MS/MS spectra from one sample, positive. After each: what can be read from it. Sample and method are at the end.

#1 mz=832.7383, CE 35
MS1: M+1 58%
95.085,19 C7H11+|109.101,13 C8H13+|121.101,12 C9H13+|135.116,9 C10H15+|533.456,43 C34H61O4+|535.472,100 C34H63O4+|
547.471,42 C35H63O4+|559.471,20 C36H63O4+|561.487,84 C36H65O4+|573.487,57 C37H65O4+|575.503,24 C37H67O4+|587.503,16 C38H67O4+|
589.518,12 C38H69O4+|601.518,12 C39H69O4+
What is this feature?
[M+NH4]+ of TG 49:3, C52H94O6 (rule-based lipid annotation). Eluted at 709 s.

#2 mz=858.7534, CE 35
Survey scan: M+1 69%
95.085,22 C7H11+|133.086,12|560.475,20|561.483,40|562.490,87|563.494,100|
564.507,12|574.490,24|575.494,28|588.506,21|589.510,25|600.506,38|
601.510,55|843.734,13
What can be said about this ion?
triacylglycerol; TG 51:4; C54H96O6; [M+NH4]+. Eluted at 710 s.

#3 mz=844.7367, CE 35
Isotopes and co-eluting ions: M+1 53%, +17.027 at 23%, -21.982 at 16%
95.085,9 C7H11+|203.179,10 C15H23+|269.226,11 C20H29+|285.242,9 C17H33O3+|287.236,12 C20H31O+|313.273,11 C19H37O3+|
523.472,100 C33H63O4+|545.457,9 C35H61O4+|547.471,8 C35H63O4+|571.471,29 C37H63O4+|573.487,6 C37H65O4+|575.503,7 C37H67O4+|
577.518,16 C37H69O4+|599.503,21 C39H67O4+
Identity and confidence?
Level 3: TG 50:4 | C53H94O6 | [M+NH4]+. Eluted at 711 s.

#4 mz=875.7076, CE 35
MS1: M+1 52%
95.085,1 C7H11+|109.101,1 C8H13+|264.268,2|327.229,1 C20H32NaO2+|530.528,1|548.540,1|
549.485,2|571.469,3|593.453,1|619.469,2 C39H64NaO4+|621.483,1|647.497,1 C41H68NaO4+|
812.788,1|875.708,100 C55H96NaO6+ precursor
Which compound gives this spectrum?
Tentative composition C55H96NaO6+. Eluted at 711 s.

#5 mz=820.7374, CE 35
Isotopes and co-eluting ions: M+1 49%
95.085,15 C7H11+|97.101,6 C7H13+|109.101,9 C8H13+|121.101,7 C9H13+|123.116,6 C9H15+|133.085,6|
135.116,7 C10H15+|521.456,100 C33H61O4+|523.471,12 C33H63O4+|547.471,50 C35H63O4+|549.487,99 C35H65O4+|575.502,55 C37H67O4+|
577.518,18 C37H69O4+|603.533,14 C39H71O4+
Best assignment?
[M+NH4]+ of TG 48:2, C51H94O6 (rule-based lipid annotation). Eluted at 711 s.

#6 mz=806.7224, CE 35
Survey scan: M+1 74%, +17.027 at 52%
95.085,19 C7H11+|121.101,22 C9H13+|135.116,13 C10H15+|313.273,12 C19H37O3+|507.440,35 C32H59O4+|509.456,27 C32H61O4+|
521.456,23 C33H61O4+|533.456,45 C34H61O4+|535.471,100 C34H63O4+|547.472,41 C35H63O4+|549.487,92 C35H65O4+|561.487,28 C36H65O4+|
563.502,27 C36H67O4+|577.518,21 C37H69O4+
What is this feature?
triacylglycerol; TG 47:2; C50H92O6; [M+NH4]+. Eluted at 711 s.

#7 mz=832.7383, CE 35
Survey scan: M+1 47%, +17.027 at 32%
95.085,30 C7H11+|109.101,16 C8H13+|121.101,18 C9H13+|533.455,53 C34H61O4+|535.471,72 C34H63O4+|537.487,33 C34H65O4+|
547.471,45 C35H63O4+|559.471,46 C36H63O4+|561.486,100 C36H65O4+|563.503,15 C36H67O4+|573.486,60 C37H65O4+|575.502,81 C37H67O4+|
587.502,18 C38H67O4+|589.518,18 C38H69O4+
What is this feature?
[M+NH4]+ of TG 49:3, C52H94O6 (rule-based lipid annotation). Eluted at 712 s.

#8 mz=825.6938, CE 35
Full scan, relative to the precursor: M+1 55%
95.085,1 C7H11+|109.101,1 C8H13+|121.101,1 C9H13+|350.755,1|390.699,1|521.456,2 C33H61O4+|
543.438,2|547.471,1 C35H63O4+|549.486,2 C35H65O4+|569.452,1 C35H62NaO4+|571.467,2 C35H64NaO4+|575.505,1|
597.485,1 C37H66NaO4+|825.692,100 C51H94NaO6+ precursor
What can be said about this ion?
Likely formula C51H94O6 ([M+Na]+, ion C51H94NaO6+). Class: Glycerolipids. Eluted at 713 s.

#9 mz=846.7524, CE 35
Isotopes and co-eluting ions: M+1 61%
93.070,3|95.085,7 C7H11+|97.101,4|107.085,2|109.101,4|121.101,7 C9H13+|
123.116,3|135.116,6 C10H15+|149.132,3|237.221,5 C16H29O+|265.252,3|547.472,72 C35H63O4+|
575.503,100 C37H67O4+|603.534,4 C39H71O4+
Annotation?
Level 3: TG 50:3 | C53H96O6 | [M+NH4]+. Eluted at 713 s.

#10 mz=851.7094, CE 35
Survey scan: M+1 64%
95.085,1 C7H11+|97.101,1 C7H13+|109.101,1 C8H13+|121.101,1 C9H13+|135.116,1 C10H15+|547.471,2 C35H63O4+|
569.453,2|575.502,3 C37H67O4+|597.484,4|851.708,100 C53H96NaO6+ precursor
Identity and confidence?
Likely formula C53H96O6 ([M+Na]+, ion C53H96NaO6+). Class: Glycerolipids. Eluted at 714 s.

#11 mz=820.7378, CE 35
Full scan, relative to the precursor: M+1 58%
93.070,4|95.085,13 C7H11+|97.101,5 C7H13+|109.101,7 C8H13+|121.101,6 C9H13+|123.116,4|
135.116,6 C10H15+|237.221,4|521.455,100 C33H61O4+|547.471,36 C35H63O4+|549.487,89 C35H65O4+|575.502,46 C37H67O4+|
577.518,7 C37H69O4+|603.533,21 C39H71O4+
What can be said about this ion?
Lipid: TG 48:2 (C51H94O6, [M+NH4]+). Eluted at 714 s.

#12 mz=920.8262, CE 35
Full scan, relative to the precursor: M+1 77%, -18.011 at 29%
95.085,13 C7H11+|109.101,12 C8H13+|133.086,11|263.237,9 C18H31O+|339.289,9 C21H39O3+|477.394,10 C30H53O4+|
479.410,10 C30H55O4+|493.388,11 C30H53O5+|601.519,41|603.534,40 C39H71O4+|605.550,100 C39H73O4+|619.529,47 C39H71O5+|
621.545,47 C39H73O5+|852.713,26
What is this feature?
Ion formula C57H110NO7+; adduct and structure open. Class: Glycerolipids. Eluted at 714 s.

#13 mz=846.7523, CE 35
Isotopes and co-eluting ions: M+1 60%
93.070,4|95.085,10 C7H11+|97.101,5 C7H13+|109.101,6 C8H13+|121.101,9 C9H13+|135.116,7 C10H15+|
237.221,7 C16H29O+|265.252,6 C18H33O+|547.471,95 C35H63O4+|549.487,18 C35H65O4+|573.487,10 C37H65O4+|575.503,100 C37H67O4+|
601.518,9 C39H69O4+|603.534,14 C39H71O4+
What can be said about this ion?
Level 3: TG 50:3 | C53H96O6 | [M+NH4]+. Eluted at 717 s.

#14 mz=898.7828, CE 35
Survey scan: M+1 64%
93.069,3|95.085,10 C7H11+|107.085,3|109.101,5 C8H13+|121.100,4 C9H13+|123.116,3|
135.116,3|263.236,6 C18H31O+|339.289,3|573.486,3|599.502,60 C39H67O4+|601.518,100 C39H69O4+|
627.533,2|881.757,7 C57H101O6+ loss of NH3
What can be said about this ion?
Level 3: TG 54:5 | C57H100O6 | [M+NH4]+. Eluted at 719 s.

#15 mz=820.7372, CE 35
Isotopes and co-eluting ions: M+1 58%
95.085,23 C7H11+|97.101,6 C7H13+|109.101,12 C8H13+|121.101,11 C9H13+|123.116,9 C9H15+|135.116,9 C10H15+|
265.252,5 C18H33O+|521.456,84 C33H61O4+|523.471,61 C33H63O4+|547.471,100 C35H63O4+|549.487,65 C35H65O4+|575.502,77 C37H67O4+|
577.518,18 C37H69O4+|603.534,16 C39H71O4+
Annotation?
[M+NH4]+ of TG 48:2, C51H94O6 (rule-based lipid annotation). Eluted at 720 s.

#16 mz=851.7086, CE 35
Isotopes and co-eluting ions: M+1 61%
95.085,1 C7H11+|109.101,1 C8H13+|121.101,1 C9H13+|547.471,1 C35H63O4+|549.486,1|552.495,1|
569.453,2|571.469,2|573.487,1 C37H65O4+|575.503,2 C37H67O4+|579.516,1|595.468,1 C37H64NaO4+|
597.485,2|851.708,100 C53H96NaO6+ precursor
Identity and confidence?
Likely formula C53H96O6 ([M+Na]+, ion C53H96NaO6+). Eluted at 720 s.

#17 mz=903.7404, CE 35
93.070,1 C7H9+|95.085,1 C7H11+|109.101,1 C8H13+|599.502,1 C39H67O4+|601.517,3|602.515,1|
603.519,1|604.532,1|605.531,2|621.484,2|623.500,5|637.926,1|
903.740,100 C57H100NaO6+ precursor
What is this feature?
Likely formula C57H100O6 ([M+Na]+, ion C57H100NaO6+). Class: Glycerolipids. Eluted at 721 s.

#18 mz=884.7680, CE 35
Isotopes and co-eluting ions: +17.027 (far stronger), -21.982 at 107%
95.085,32 C7H11+|203.179,14 C15H23+|227.199,21 C14H27O2+|287.236,17 C20H31O+|436.521,16|537.487,28 C34H65O4+|
563.503,100 C36H67O4+|585.486,31 C38H65O4+|587.501,40 C38H67O4+|589.517,19 C38H69O4+|599.503,24 C39H67O4+|611.504,20|
625.519,35 C41H69O4+|725.294,14
Annotation?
Likely formula C56H98O6 ([M+NH4]+, ion C56H102NO6+). Class: Glycerolipids. Eluted at 721 s.

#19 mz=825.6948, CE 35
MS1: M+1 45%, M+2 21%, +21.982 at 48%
95.085,1 C7H11+|521.457,1|523.470,1|543.437,1 C33H60NaO4+|545.456,1 C35H61O4+|547.471,1 C35H63O4+|
549.490,1|551.490,1|552.499,1|569.454,2 C35H62NaO4+|571.470,1|575.503,1 C37H67O4+|
597.484,1 C37H66NaO4+|825.693,100 C51H94NaO6+ precursor
What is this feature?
Likely formula C51H94O6 ([M+Na]+, ion C51H94NaO6+). Eluted at 722 s.

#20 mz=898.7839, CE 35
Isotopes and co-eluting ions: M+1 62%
93.069,4 C7H9+|95.085,13 C7H11+|107.085,4|109.101,7 C8H13+|121.101,6 C9H13+|123.116,4 C9H15+|
135.116,6 C10H15+|263.237,8 C18H31O+|265.252,4 C18H33O+|337.273,4|339.289,4|599.503,55 C39H67O4+|
601.518,100 C39H69O4+|881.756,5 C57H101O6+ loss of NH3
Annotation?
Lipid: TG 54:5 (C57H100O6, [M+NH4]+). Eluted at 722 s.

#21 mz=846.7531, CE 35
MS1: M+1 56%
93.070,5 C7H9+|95.085,18 C7H11+|97.101,6 C7H13+|109.101,9 C8H13+|121.101,9 C9H13+|123.116,5 C9H15+|
135.116,9 C10H15+|237.221,6 C16H29O+|263.236,8 C18H31O+|547.472,62 C35H63O4+|549.487,100 C35H65O4+|573.487,65 C37H65O4+|
575.503,90 C37H67O4+|601.518,33 C39H69O4+
Which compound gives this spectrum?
Level 3: TG 50:3 | C53H96O6 | [M+NH4]+. Eluted at 723 s.

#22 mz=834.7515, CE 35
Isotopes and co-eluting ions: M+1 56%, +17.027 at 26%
89.059,10|95.085,11 C7H11+|97.101,6 C7H13+|109.101,7 C8H13+|121.101,6 C9H13+|123.116,6 C9H15+|
133.085,11|535.471,91 C34H63O4+|547.471,33 C35H63O4+|563.503,100 C36H67O4+|575.502,54 C37H67O4+|591.535,7 C38H71O4+|
603.534,8 C39H71O4+|817.586,6
What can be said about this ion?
[M+NH4]+ of TG 49:2, C52H96O6 (rule-based lipid annotation). Eluted at 723 s.

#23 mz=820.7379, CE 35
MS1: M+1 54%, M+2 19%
95.085,15 C7H11+|97.101,4 C7H13+|109.101,10 C8H13+|121.101,6 C9H13+|123.116,6 C9H15+|135.116,4 C10H15+|
519.440,6 C33H59O4+|521.456,50 C33H61O4+|523.471,67 C33H63O4+|547.471,100 C35H63O4+|549.487,61 C35H65O4+|575.503,69 C37H67O4+|
577.518,17 C37H69O4+|603.534,10 C39H71O4+
Identity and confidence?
Lipid: TG 48:2 (C51H94O6, [M+NH4]+). Eluted at 723 s.

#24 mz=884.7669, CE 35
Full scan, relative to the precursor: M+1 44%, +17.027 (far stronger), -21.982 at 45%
95.085,8 C7H11+|109.101,6 C8H13+|131.085,5 C10H11+|133.101,6|203.179,11 C15H23+|269.226,13 C20H29+|
287.237,11 C20H31O+|299.257,7 C18H35O3+|339.289,7 C21H39O3+|563.502,100 C36H67O4+|585.487,14 C38H65O4+|599.503,9 C39H67O4+|
611.502,10 C40H67O4+|625.517,17 C41H69O4+
Annotation?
triacylglycerol; TG 53:5; C56H98O6; [M+NH4]+. Eluted at 724 s.

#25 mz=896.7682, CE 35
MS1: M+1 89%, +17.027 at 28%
93.070,5 C7H9+|95.085,10 C7H11+|105.070,5 C8H9+|109.101,5 C8H13+|159.117,5 C12H15+|239.237,9 C16H31O+|
293.226,9 C22H29+|311.236,7 C22H31O+|313.273,10 C19H37O3+|549.487,6 C35H65O4+|551.503,100 C35H67O4+|575.501,5 C37H67O4+|
597.483,5|623.503,56 C41H67O4+
Annotation?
Level 3: TG 54:6 | C57H98O6 | [M+NH4]+. Eluted at 725 s.

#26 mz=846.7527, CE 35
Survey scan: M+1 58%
93.069,10 C7H9+|95.085,32 C7H11+|109.101,16 C8H13+|121.101,13 C9H13+|135.116,12 C10H15+|263.236,9 C18H31O+|
547.471,66 C35H63O4+|549.487,100 C35H65O4+|551.502,12 C35H67O4+|573.486,91 C37H65O4+|575.502,95 C37H67O4+|577.518,11 C37H69O4+|
601.518,26 C39H69O4+|603.533,11 C39H71O4+
Best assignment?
Level 3: TG 50:3 | C53H96O6 | [M+NH4]+. Only the total of carbons and double bonds is known. Eluted at 725 s.

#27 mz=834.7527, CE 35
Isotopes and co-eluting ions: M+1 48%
95.085,15 C7H11+|97.101,6 C7H13+|109.101,11 C8H13+|121.101,7 C9H13+|135.116,6 C10H15+|535.471,100 C34H63O4+|
537.487,18 C34H65O4+|547.471,46 C35H63O4+|561.486,14 C36H65O4+|563.502,86 C36H67O4+|575.502,52 C37H67O4+|589.518,8 C38H69O4+|
591.534,15 C38H71O4+|603.533,6 C39H71O4+
Identity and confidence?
[M+NH4]+ of TG 49:2, C52H96O6 (rule-based lipid annotation). Eluted at 726 s.

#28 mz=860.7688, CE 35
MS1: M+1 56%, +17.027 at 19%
95.085,17 C7H11+|97.101,7 C7H13+|107.085,5 C8H11+|109.101,11 C8H13+|121.101,6 C9H13+|123.117,6 C9H15+|
135.117,6 C10H15+|263.237,5 C18H31O+|561.487,79 C36H65O4+|563.502,100 C36H67O4+|573.487,43 C37H65O4+|575.502,12 C37H67O4+|
589.518,49 C38H69O4+|601.518,55 C39H69O4+
Best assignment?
Lipid: TG 51:3 (C54H98O6, [M+NH4]+). Eluted at 726 s.

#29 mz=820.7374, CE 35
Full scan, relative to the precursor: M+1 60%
95.085,18 C7H11+|109.101,12 C8H13+|121.101,9 C9H13+|135.116,10 C10H15+|313.273,12 C19H37O3+|519.440,8 C33H59O4+|
521.456,55 C33H61O4+|523.472,57 C33H63O4+|547.471,100 C35H63O4+|549.487,80 C35H65O4+|551.503,9 C35H67O4+|575.503,55 C37H67O4+|
577.518,44 C37H69O4+|603.535,8 C39H71O4+
Which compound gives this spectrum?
Lipid: TG 48:2 (C51H94O6, [M+NH4]+). Eluted at 726 s.

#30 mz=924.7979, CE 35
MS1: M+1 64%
95.085,21 C7H11+|107.085,7 C8H11+|109.101,10 C8H13+|121.101,11 C9H13+|135.116,8 C10H15+|289.252,11 C20H33O+|
578.521,17|579.524,14|599.502,14 C39H67O4+|601.518,96 C39H69O4+|625.518,94 C41H69O4+|627.534,100 C41H71O4+|
629.549,8 C41H73O4+|907.771,18 C59H103O6+ loss of NH3
Best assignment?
[M+NH4]+ of TG 56:6, C59H102O6 (rule-based lipid annotation). Only the total of carbons and double bonds is known. Eluted at 727 s.

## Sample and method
Source: Homo sapiens
Instrument: Obitrap ID-X Tribrid
Run details: decomposition stage: Fresh; clinical group: deceased body donor; method: reversed-phase C18, positive ESI, lipidomics; material: tibial bone; time: 2-10 days (fresh, pre-placement)
Study: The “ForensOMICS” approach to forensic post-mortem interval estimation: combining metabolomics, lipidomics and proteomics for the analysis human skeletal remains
